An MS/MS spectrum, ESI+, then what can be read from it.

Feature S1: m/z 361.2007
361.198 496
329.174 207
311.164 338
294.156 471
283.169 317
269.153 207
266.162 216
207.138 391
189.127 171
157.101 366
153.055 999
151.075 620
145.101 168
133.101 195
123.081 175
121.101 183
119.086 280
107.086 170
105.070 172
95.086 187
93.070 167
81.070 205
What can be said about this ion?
Main product ions: 207.138 C13H19O2+, 157.101 C12H13+, 153.055 C8H9O3+, 151.075 C9H11O2+. The ion is C21H29O5+. It comes off at 598 s.

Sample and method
Source given for the study: environmental samples
Instrument: Q Exactive
Extract: PPL solid-phase extraction
Method: positive mode
Material: seawater dissolved organic matter
Dataset: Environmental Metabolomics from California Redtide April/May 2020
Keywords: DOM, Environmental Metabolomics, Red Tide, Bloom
